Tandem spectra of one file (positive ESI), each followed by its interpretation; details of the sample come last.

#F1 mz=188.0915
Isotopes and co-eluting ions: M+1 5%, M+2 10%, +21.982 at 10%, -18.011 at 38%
71.0497 100 "C4H7O+"
76.0399 31 "C2H6NO2+"
188.0915 27 "C8H14NO4+ (precursor)"
88.0220 20
142.0863 18 "C7H12NO2+ (loss of CH2O2)"
113.0598 18 "C6H9O2+ (loss of C2H5NO2)"
170.0809 14 "C8H12NO3+ (loss of H2O)"
131.0702 10 "C6H11O3+ (loss of C2H3NO)"
142.1227 9
160.0969 6 "C7H14NO3+ (loss of CO)"
83.0860 5 "C6H11+"
96.0447 5 "C5H6NO+ (loss of C3H8O3)"
67.0549 5 "C5H7+"
128.0709 3
95.0496 3
116.0706 3
86.0969 3
69.0342 3
Result: Ion formula C8H14NO4+; adduct and structure open. Class: Carboxylic acids and derivatives. RT = 366 s Energy setting: 30.
Possible structures for C8H13NO4 [M+H]+ (probability): CCCC(=O)CC(=O)NCC(=O)O (in silico) (0.08); 2-[[2-(oxolan-2-yl)acetyl]amino]acetic acid, O=C(O)CNC(=O)CC1CCCO1 (0.07); other (0.85)

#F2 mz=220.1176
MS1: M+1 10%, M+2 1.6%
90.0553 100 "C3H8NO2+"
202.1073 32 "C9H16NO4+ (loss of H2O)"
220.1176 24 "C9H18NO5+ (precursor)"
184.0967 24 "C9H14NO3+ (loss of 2 H2O)"
116.0343 15 "C4H6NO3+ (*C(=O)NCCC(=O)O)"
103.0756 9 "C5H11O2+ (*C(O)C(C)(C)CO)"
72.0450 8 "C3H6NO+"
124.0757 8 "C7H10NO+ (loss of C2H8O4)"
142.0862 7 "C7H12NO2+ (loss of C2H6O3)"
98.0240 6 "C4H4NO2+"
85.0652 6 "C5H9O+"
174.1125 4 "C8H16NO3+ (loss of CH2O2)"
69.0704 3 "C5H9+"
166.0859 3 "C9H12NO2+ (loss of 3 H2O)"
87.0808 3 "C5H11O+"
160.0968 2 "C7H14NO3+ (*CNC(=O)C(O)C(C)(C)CO)"
95.0494 2 "C6H7O+"
113.0600 2 "C6H9O2+"
Result: Neutral formula C9H17NO5 ([M+H]+); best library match pantothenic acid, SMILES CC(C)(CO)C(O)C(=O)NCCC(=O)O. RT = 364 s Energy setting: 30.

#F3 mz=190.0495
149.0232 100 "C8H5O3+ (loss of C2H3N)"
131.0491 53 "C9H7O+ (loss of CHNO2)"
107.0494 44 "C7H7O+ (loss of C3HNO2)"
103.0545 42 "C8H7+ (loss of C2HNO3)"
76.0398 16
149.0595 13
69.0705 11
172.0966 8
144.0807 8
79.0547 5
150.0265 4
115.0756 4
97.0651 3
121.0649 3
167.0340 3
132.0525 2
190.0486 2 "C10H8NO3+ (precursor)"
Result: Ion formula C10H8NO3+; adduct and structure open. This ion alone may not settle the call. RT = 347 s Energy setting: 30.

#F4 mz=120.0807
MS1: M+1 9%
120.0809 100 "C8H10N+ (precursor)"
103.0545 20 "C8H7+ (loss of NH3)"
93.0702 6 "C7H9+ (loss of HCN)"
91.0548 1 "C7H7+ (loss of CH3N)"
104.0579 1
95.0496 1
Result: Ion formula C8H10N+; adduct and structure open. Possibly formed in the source. RT = 346 s Energy setting: 30.

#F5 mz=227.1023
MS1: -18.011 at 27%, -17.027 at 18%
116.0708 100 "C5H10NO2+"
84.0448 48 "C4H6NO+"
70.0657 40 "C4H8N+"
181.0970 32 "C9H13N2O2+ (loss of CH2O2)"
209.0920 29 "C10H13N2O3+ (loss of H2O)"
181.9507 27
227.1018 21 "C10H15N2O4+ (precursor)"
102.0916 16
163.9400 13
146.9610 11
84.0812 9 "C5H10N+"
123.9454 6
181.1332 5
128.9504 5
199.0860 5
204.9669 4
186.9558 2
86.0968 2 "C5H12N+"
Result: C10H14N2O4, [M+H]+: PyroGlu-Pro or an isomer (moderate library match). C1(=O)CCC(C(=O)N2CCCC2C(=O)O)N1. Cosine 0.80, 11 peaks. RT = 361 s Energy setting: 30.

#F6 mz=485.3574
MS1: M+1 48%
102.0916 100 "C5H12NO+"
485.3583 99 "C26H49N2O6+ (precursor)"
184.1694 86 "C11H22NO+"
385.2690 24 "C20H37N2O5+"
302.1951 21
70.0658 8 "C4H8N+"
84.0814 7 "C5H10N+"
202.1069 6 "C9H16NO4+"
128.1069 6 "C7H14NO+"
185.1729 5
123.1171 5 "C9H15+"
53.9294 4
345.2375 4
129.1021 2
Result: Ion C26H49N2O6+, likely [M+H]+ of C26H48N2O6; structure open. Class: Piperidines. RT = 367 s Energy setting: 30.
Possible structures for C26H48N2O6 [M+H]+ (probability): CC1(C)CC(OC(=O)CCC(=O)OC2CC(C)(C)N(CCO)C(C)(C)C2)CC(C)(C)N1CCO (0.49); CCON1C(C)(C)CC(OC(=O)CCC(=O)OC2CC(C)(C)N(OCC)C(C)(C)C2)CC1(C)C (0.05); other (0.46)

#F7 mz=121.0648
103.0545 100 "C8H7+ (loss of H2O)"
93.0702 39 "C7H9+ (loss of CO)"
104.0577 18
91.0545 10 "C7H7+ (loss of CH2O)"
Result: Ion formula C8H9O+; adduct and structure open. RT = 349 s Energy setting: 30.

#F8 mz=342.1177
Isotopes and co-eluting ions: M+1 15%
278.1021 100 "C14H16NO5+ (loss of CH2O2 + H2O)"
306.0969 99 "C15H16NO6+ (loss of 2 H2O)"
324.1075 50 "C15H18NO7+ (loss of H2O)"
120.0809 46 "C8H10N+"
296.1129 26 "C14H18NO6+ (loss of CH2O2)"
260.0913 26 "C14H14NO4+ (loss of CH6O4)"
144.0807 15 "C10H10N+"
301.1409 14
130.0651 14 "C9H8N+"
307.0998 11
166.0863 10 "C9H12NO2+"
162.0913 10 "C10H12NO+"
279.1055 9
198.0914 9 "C13H12NO+"
97.0289 8 "C5H5O2+"
156.0809 7 "C11H10N+"
132.0806 7 "C9H10N+"
70.0657 6
Result: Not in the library, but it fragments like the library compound (O=CC(NC(Cc1ccccc1)C(=O)O)C(O)C(O)C(O)CO) offset by +13.9793 = +O -H2. Formula C15H19NO8, [M+H]+. Treat the relationship as a lead only. RT = 359 s Energy setting: 30.

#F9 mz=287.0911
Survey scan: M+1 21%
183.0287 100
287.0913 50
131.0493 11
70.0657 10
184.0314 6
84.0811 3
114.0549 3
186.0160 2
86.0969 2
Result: Not annotated. RT = 364 s Energy setting: 30.

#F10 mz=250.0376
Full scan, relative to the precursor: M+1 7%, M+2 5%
222.0428 100 "C7H12NO5S+ (loss of CO)"
162.0218 28 "C5H8NO3S+ (loss of C3H4O3)"
214.0166 25 "C8H8NO4S+ (loss of 2 H2O)"
204.0324 20 "C7H10NO4S+ (loss of CH2O2)"
186.0218 15 "C7H8NO3S+ (loss of CH2O2 + H2O)"
250.0373 8 "C8H12NO6S+ (precursor)"
231.0972 8
176.0009 6 "C5H6NO4S+ (loss of C3H6O2)"
140.0164 6 "C6H6NOS+"
116.0165 5 "C4H6NOS+"
223.0461 5
158.0267 5 "C6H8NO2S+ (loss of C2H4O4)"
84.0448 3
168.0115 3
118.0501 2
72.0451 2
129.9958 2
Result: Ion formula probably C8H12NO6S+. RT = 362 s Energy setting: 30.

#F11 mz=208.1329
120.0809 100 "C8H10N+ (loss of C4H8O2)"
149.0596 35 "C9H9O2+ (loss of C3H9N)"
208.1330 31 "C12H18NO2+ (precursor)"
166.0861 27 "C9H12NO2+ (loss of C3H6)"
121.0843 15
84.9602 8
167.0902 4
143.9967 4
131.0489 3
58.0658 3
60.0815 3
137.0458 2
107.0494 2
Result: Ion formula C12H18NO2+; adduct and structure open. RT = 353 s Energy setting: 30.

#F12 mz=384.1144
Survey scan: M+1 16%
252.0725 100 "C9H10N5O4+ (*n1cnc2c(NC(CC(=O)O)C(=O)O)ncnc21)"
234.0618 6
253.0753 6
206.0672 4 "C8H8N5O2+"
136.0617 4 "C5H6N5+ protonated adenine"
162.0771 3
384.1142 3 "C14H18N5O8+ (precursor)"
Result: S-N6-succinyladenosine, C14H17N5O8, [M+H]+, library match (level 2). SMILES O=C(O)CC(Nc1ncnc2c1ncn2C1OC(CO)C(O)C1O)C(=O)O. Belongs to Nucleosides, nucleotides, and analogues > Purine nucleosides. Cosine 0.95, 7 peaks. RT = 358 s Energy setting: 30.

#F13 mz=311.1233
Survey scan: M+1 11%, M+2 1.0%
165.0545 100 "C9H9O3+ (*C(Cc1ccc(O)cc1)C(=O)O)"
136.0756 74 "C8H10NO+ tyrosine immonium"
182.0811 51 "C9H12NO3+ (*NC(Cc1ccc(O)cc1)C(=O)O)"
84.0448 24 "C4H6NO+"
130.0499 16 "C5H8NO3+ (*C(=O)CCC(N)C(=O)O)"
202.0862 12 "C12H12NO2+"
248.0913 10 "C13H14NO4+ (loss of CH5NO2)"
123.0441 9 "C7H7O2+"
294.0964 8
147.0439 8 "C9H7O2+"
120.0809 7
264.1228 7
292.1178 6
166.0580 6
162.0215 4
311.1246 4 "C14H19N2O6+ (precursor)"
132.0806 4
119.0494 4 "C8H7O+"
Result: Putatively Glutamyltyrosine (C14H18N2O6, [M+H]+): NC(CCC(=O)NC(Cc1ccc(O)cc1)C(=O)O)C(=O)O. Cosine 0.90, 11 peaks. RT = 357 s Energy setting: 30.

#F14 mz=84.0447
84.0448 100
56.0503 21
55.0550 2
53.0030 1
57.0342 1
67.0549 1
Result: Not annotated. RT = 352 s Energy setting: 30.

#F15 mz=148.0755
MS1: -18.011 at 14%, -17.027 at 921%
103.0545 100 "C8H7+ (loss of CH3NO)"
107.0494 66 "C7H7O+ (loss of C2H3N)"
121.0285 46
79.0547 34 "C6H7+ (loss of C3H3NO)"
93.0703 20 "C7H9+ (loss of C2HNO)"
131.0491 19 "C9H7O+ (loss of NH3)"
121.0648 15 "C8H9O+ (loss of HCN)"
84.0449 6 "C4H6NO+ (loss of C5H4)"
65.0392 6 "C5H5+ (loss of C4H5NO)"
120.0806 6 "C8H10N+ (loss of CO)"
91.0546 6 "C7H7+ (loss of C2H3NO)"
93.0339 4 "C6H5O+ (loss of C3H5N)"
130.0497 3
97.0081 3
148.0757 3 "C9H10NO+ (precursor)"
84.0815 3
Result: Ion formula C9H10NO+; adduct and structure open. RT = 350 s Energy setting: 30.
Possible structures for C9H11NO2 [M+H-H2O]+ (probability): Phenylalanine, NC(Cc1ccccc1)C(=O)O (0.38); 3-amino-3-phenylpropionic acid, NC(CC(=O)O)c1ccccc1 (0.07); other (0.55)

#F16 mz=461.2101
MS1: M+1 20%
242.0996 100 "C9H17NNaO5+"
243.1030 5
224.0889 4
112.0371 3
70.0658 3
153.0520 2
Result: Ion formula C18H34N2NaO10+; adduct and structure open. RT = 365 s Energy setting: 30.

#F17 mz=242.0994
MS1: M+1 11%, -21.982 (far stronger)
242.0997 100 "C9H17NNaO5+ (precursor)"
224.0893 12 "C9H15NNaO4+ (loss of H2O)"
112.0371 11 "C3H7NNaO2+"
153.0520 10 "C6H10NaO3+ (loss of C3H7NO2)"
197.1281 2
86.0971 2 "C5H12N+"
84.0449 1 "C4H6NO+"
171.0627 1 "C6H12NaO4+ (loss of C3H5NO)"
225.1602 1
132.1019 1 "C6H14NO2+"
184.0428 1
84.0811 1 "C5H10N+"
225.0926 1
70.0659 1 "C4H8N+"
Result: Ion formula C9H17NNaO5+; adduct and structure open. Co-elutes with F16, which gives this ion as a fragment: possibly formed in the source. RT = 364 s Energy setting: 30.

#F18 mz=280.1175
149.0233 100 "C8H5O3+"
57.0706 29 "C4H9+"
150.0266 16
234.1121 3
167.0336 2
Result: Ion formula C14H18NO5+; adduct and structure open. RT = 361 s Energy setting: 30.

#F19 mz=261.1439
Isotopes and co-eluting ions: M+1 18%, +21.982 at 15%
156.1019 100 "C8H14NO2+"
84.0812 30 "C5H10N+"
219.1341 9 "C9H19N2O4+ (loss of C2H2O)"
216.1226 5 "C10H18NO4+ (loss of CH3NO)"
157.1057 5
85.0289 4
86.0970 3
202.0524 3
214.1435 3
158.0602 2
173.1284 2
70.0658 2
60.0815 2
Result: Ion C11H21N2O5+, likely [M+H]+ of C11H20N2O5; structure open. Class: Carboxylic acids and derivatives. RT = 354 s Energy setting: 30.
Possible structures for C11H20N2O5 [M+H]+ (probability): CC(=O)NC(CCCCNC(=O)C(C)O)C(=O)O (in silico) (0.13); other (0.87)

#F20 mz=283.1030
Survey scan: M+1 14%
151.0614 100 "C6H7N4O+"
150.0774 59
137.0459 5 "C5H5N4O+"
70.0657 4 "C4H8N+"
57.0706 4 "C4H9+"
136.0615 4
151.0284 4
152.0648 4
84.0812 3
120.0805 3
Result: Ion C11H15N4O5+, likely [M+H]+ of C11H14N4O5; structure open. RT = 341 s Energy setting: 30.
Possible structures for C11H14N4O5 [M+H]+ (probability): 1-Methylinosine, Cn1cnc2c(ncn2C2OC(CO)C(O)C2O)c1=O (0.06); 6-O-methylinosine, COc1ncnc2c1ncn2C1OC(CO)C(O)C1O (0.05); other (0.89)

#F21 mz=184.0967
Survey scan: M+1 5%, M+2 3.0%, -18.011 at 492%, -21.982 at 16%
102.0916 100 "C5H12NO+ (loss of C4H2O2)"
184.0965 87 "C9H14NO3+ (precursor)"
124.0757 54 "C7H10NO+ (loss of C2H4O2)"
166.0858 18 "C9H12NO2+ (loss of H2O)"
84.9602 14
142.0863 14 "C7H12NO2+ (loss of C2H2O)"
95.0495 13 "C6H7O+ (loss of C3H7NO2)"
131.9742 11
113.9638 10
86.0969 8 "C5H12N+ (loss of C4H2O3)"
149.0709 7
117.9799 7
167.0811 7
113.0598 7 "C6H9O2+ (loss of C3H5NO)"
138.0911 6 "C8H12NO+ (loss of CH2O2)"
144.0655 6 "C6H10NO3+ (loss of C3H4)"
138.1023 5
123.0439 5 "C7H7O2+ (loss of C2H7NO)"
Result: Ion formula C9H14NO3+; adduct and structure open. RT = 366 s Energy setting: 30.

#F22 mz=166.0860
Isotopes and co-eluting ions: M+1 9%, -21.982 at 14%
120.0809 100 "C8H10N+ (loss of CH2O2)"
166.0861 7 "C9H12NO2+ (precursor)"
121.0843 5
84.9602 4
149.0232 4
131.0490 3 "C9H7O+ (loss of H2O + NH3)"
Result: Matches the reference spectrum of Phenylalanine. Formula C9H11NO2, ion [M+H]+, structure C(=O)(O)C(N)Cc1ccccc1. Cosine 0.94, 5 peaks. RT = 360 s Energy setting: 30.

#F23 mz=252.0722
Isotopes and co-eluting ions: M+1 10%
252.0724 100 "C9H10N5O4+ (precursor)"
162.0773 48 "C7H8N5+ (loss of C2H2O4)"
136.0617 34 "C5H6N5+"
192.0513 32 "C7H6N5O2+ (loss of C2H4O2)"
137.0458 29 "C5H5N4O+"
206.0671 27 "C8H8N5O2+ (loss of CH2O2)"
234.0620 21 "C9H8N5O3+ (loss of H2O)"
193.0855 18
104.1073 13
188.0562 8 "C8H6N5O+ (loss of CH2O2 + H2O)"
120.0809 7
234.1120 5
175.0751 5
149.0596 4
148.9770 4
70.0657 4
205.9268 4
152.0468 4
Result: Ion formula C9H10N5O4+; adduct and structure open. Class: Carboxylic acids and derivatives. RT = 359 s Energy setting: 30.

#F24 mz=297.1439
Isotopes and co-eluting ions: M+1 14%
297.1442 100 "C14H21N2O5+ (precursor)"
192.1017 47 "C11H14NO2+"
255.1335 13 "C12H19N2O4+ (loss of C2H2O)"
210.1124 7 "C11H16NO3+ (loss of C3H5NO2)"
262.1069 6 "C14H16NO4+ (loss of H2O + NH3)"
234.1121 5 "C13H16NO3+ (loss of CH5NO2)"
194.1175 5 "C11H16NO2+"
279.1338 4 "C14H19N2O4+ (loss of H2O)"
193.1054 4
70.0658 3 "C4H8N+"
253.1544 3 "C13H21N2O3+ (loss of CO2)"
126.0550 3 "C6H8NO2+"
280.1165 3
120.0807 2 "C8H10N+"
251.1385 1
211.1444 1
84.0814 1
256.1362 1
Result: Ion formula C14H21N2O5+; adduct and structure open. This ion alone may not settle the call. RT = 356 s Energy setting: 30.

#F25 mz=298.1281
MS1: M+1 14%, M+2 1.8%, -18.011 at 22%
262.1071 100 "C14H16NO4+ (loss of 2 H2O)"
234.1123 98 "C13H16NO3+ (loss of CH2O2 + H2O)"
192.1018 73 "C11H14NO2+"
280.1174 47 "C14H18NO5+ (loss of H2O)"
120.0809 29 "C8H10N+"
216.1015 19 "C13H14NO2+ (loss of CH6O4)"
193.1055 19
255.1337 19
198.0912 14 "C13H12NO+"
131.0577 13
263.1107 10
210.1122 10 "C11H16NO3+ (loss of C3H4O3)"
166.0860 9 "C9H12NO2+"
244.0960 8
235.1159 8
252.1218 8
132.0809 8 "C9H10N+"
91.0545 7 "C7H7+"
Result: Ion C14H20NO6+, likely [M+H]+ of C14H19NO6; structure open. Class: Carboxylic acids and derivatives. RT = 358 s Energy setting: 30.
Possible structures for C14H19NO6 [M+H]+ (probability): O=C(O)C(Cc1ccccc1)NCC(=O)C(O)C(O)CO (0.22); O=C(O)C(Cc1ccccc1)NCC1(O)OCC(O)C1O (0.18); O=CC(NC(Cc1ccccc1)C(=O)O)C(O)C(O)CO (in silico) (0.03); other (0.57)

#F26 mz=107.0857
79.0547 100 "C6H7+ (loss of C2H4)"
62.9906 32
107.0857 24 "C8H11+ (precursor)"
91.0546 13 "C7H7+ (loss of CH4)"
105.0702 7
60.0451 5
95.0494 5
80.0580 4
53.0394 2
Result: Ion formula C8H11+; adduct and structure open. RT = 351 s Energy setting: 30.

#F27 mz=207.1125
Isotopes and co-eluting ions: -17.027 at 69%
120.0808 100 "C8H10N+ (loss of C3H5NO2)"
166.0860 26 "C9H12NO2+ (loss of C2H3N)"
121.0842 5
149.0596 4 "C9H9O2+ (loss of C2H6N2)"
131.0490 3 "C9H7O+ (loss of C2H8N2O)"
Result: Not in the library, but it fragments like Glycyl-L-phenylalanine (NCC(=O)NC(Cc1ccccc1)C(=O)O) offset by -15.9949 = -O. That gives C11H14N2O2 ([M+H]+). Suggests one oxygen fewer (a deoxy form). The scaffold is a hypothesis. RT = 347 s Energy setting: 30.

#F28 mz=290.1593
85.0289 100 "C4H5O2+"
290.1596 97 "C13H24NO6+ (precursor)"
213.0755 58 "C10H13O5+ (loss of C3H11NO)"
129.0546 47 "C6H9O3+"
111.0443 46 "C6H7O2+"
147.0651 37
60.0815 35 "C3H10N+"
231.0860 29 "C10H15O6+ (loss of C3H9N)"
101.0600 11
144.1018 9 "C7H14NO2+"
127.0388 6
72.0813 5
84.0812 4
214.0784 4
240.0543 3
232.0902 3
86.0969 2
70.0658 2
Result: C13H23NO6, seen as [M+H]+: CAR 6:1;O2. Belongs to acylcarnitine. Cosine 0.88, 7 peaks. RT = 352 s Energy setting: 30.

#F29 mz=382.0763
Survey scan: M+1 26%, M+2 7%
206.0447 100 "C10H8NO4+"
207.0480 6
178.0497 5 "C9H8NO3+"
85.0288 3
70.0658 2
220.1177 2
Result: Ion C16H16NO10+, likely [M+H]+ of C16H15NO10; structure open. Class: Organooxygen compounds. RT = 363 s Energy setting: 30.

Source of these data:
Sample origin: Mus musculus
MS platform: Thermo Q Exactive Orbitrap
Time: day 21 after surgery
Strain: C57BL/6
Treatment: unilateral ischemia-reperfusion (UIR)
Material: kidney
Method: positive mode
This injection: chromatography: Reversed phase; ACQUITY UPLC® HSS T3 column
Title: The metabolomic resetting effect of FG4592 in AKI to CKD transition-day 21
Accession: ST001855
